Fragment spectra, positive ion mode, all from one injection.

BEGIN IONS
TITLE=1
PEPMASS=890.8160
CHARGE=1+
93.0696 2
95.0852 14 C7H11+
97.1009 7 C7H13+
107.0855 2
109.1011 12 C8H13+
111.1167 4
121.1011 8 C9H13+
123.1170 5 C9H15+
135.1169 7 C10H15+
137.1329 3
149.1333 4
151.1479 3
163.1496 2
165.1643 2
239.2366 2
247.2422 6 C18H31+
253.2538 2
265.2525 19 C18H33O+
279.2693 2
327.2902 2
339.2882 3
577.5182 12 C37H69O4+
589.5203 7 C38H69O4+
591.5352 100 C38H71O4+
593.5466 3
603.5345 44 C39H71O4+
605.5504 3
617.5506 13 C40H73O4+
END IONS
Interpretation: triacylglycerol; TG 53:2; C56H104O6; [M+NH4]+. RT = 1687 s

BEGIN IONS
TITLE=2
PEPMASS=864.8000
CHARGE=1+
95.0853 18 C7H11+
97.1010 9 C7H13+
109.1011 16 C8H13+
111.1167 6 C8H15+
121.1012 6 C9H13+
123.1168 9 C9H15+
125.1326 2
135.1170 6 C10H15+
137.1326 5 C10H17+
149.1326 3
151.1484 3
165.1637 2
235.2428 2
239.2373 10 C16H31O+
247.2422 4 C18H31+
253.2530 5 C17H33O+
265.2527 13 C18H33O+
313.2737 3
327.2895 2
339.2897 2
551.5049 6 C35H67O4+
563.5042 21 C36H67O4+
565.5189 95 C36H69O4+
577.5192 82 C37H69O4+
578.5269 2
579.5334 7 C37H71O4+
591.5352 100 C38H71O4+
605.5507 11 C39H73O4+
END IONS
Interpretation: Level 3: TG 51:1 | C54H102O6 | [M+NH4]+. RT = 1689 s

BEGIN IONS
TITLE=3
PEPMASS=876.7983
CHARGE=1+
575.5271 12
577.4846 100 C36H65O5+
578.4812 1
579.5008 15 C36H67O5+
603.4764 58
605.5158 3
859.7368 10
END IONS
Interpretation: Tentative composition C55H106NO6+. RT = 1691 s

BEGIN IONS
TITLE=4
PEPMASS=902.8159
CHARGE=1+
93.0697 3
95.0853 12 C7H11+
97.1009 6 C7H13+
107.0854 3
109.1011 9 C8H13+
111.1167 4
121.1012 9 C9H13+
123.1169 5 C9H15+
135.1169 8 C10H15+
137.1325 3
149.1326 4 C11H17+
151.1482 3
163.1481 2
247.2422 7 C18H31+
263.2370 3
265.2526 15 C18H33O+
267.2684 2
313.2739 2
339.2894 8 C21H39O3+
341.3052 5 C21H41O3+
575.5032 2
577.5186 4
579.5349 7 C37H71O4+
601.5193 24 C39H69O4+
603.5345 100 C39H71O4+
605.5504 27 C39H73O4+
607.5657 2
629.5508 6 C41H73O4+
END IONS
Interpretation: [M+NH4]+ of TG 54:3, C57H104O6 (rule-based lipid annotation). Only the total of carbons and double bonds is known. RT = 1693 s

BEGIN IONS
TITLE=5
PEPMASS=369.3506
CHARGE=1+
95.0854 4 C7H11+
109.1012 7 C8H13+
121.1013 3 C9H13+
123.1169 4 C9H15+
133.1013 2 C10H13+
135.1170 10 C10H15+
137.1327 2 C10H17+
147.1171 14 C11H15+
149.1326 6 C11H17+
161.1327 14 C12H17+
163.1483 3 C12H19+
175.1483 6 C13H19+
189.1640 5 C14H21+
201.1640 2 C15H21+
203.1796 4 C15H23+
205.1953 2 C15H25+
215.1796 5 C16H23+
217.1951 3 C16H25+
219.2110 2 C16H27+
229.1952 3 C17H25+
233.2266 5 C17H29+
243.2109 6 C18H27+
247.2422 3 C18H31+
257.2266 4 C19H29+
259.2422 6 C19H31+
273.2577 4 C20H33+ (C7H12 lost)
287.2737 4 C21H35+ (C6H10 lost)
369.3518 100 C27H45+ precursor
END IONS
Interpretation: The ion is C27H45+. Likely class: Steroids and steroid derivatives. RT = 1695 s

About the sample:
Mass spectrometer: LTQ Velos ETD
Study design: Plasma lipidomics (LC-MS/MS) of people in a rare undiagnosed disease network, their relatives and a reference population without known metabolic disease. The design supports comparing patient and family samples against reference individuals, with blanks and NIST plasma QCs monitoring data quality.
Run type: pooled QC
Method: LC-MS/MS lipidomics positive mode
Data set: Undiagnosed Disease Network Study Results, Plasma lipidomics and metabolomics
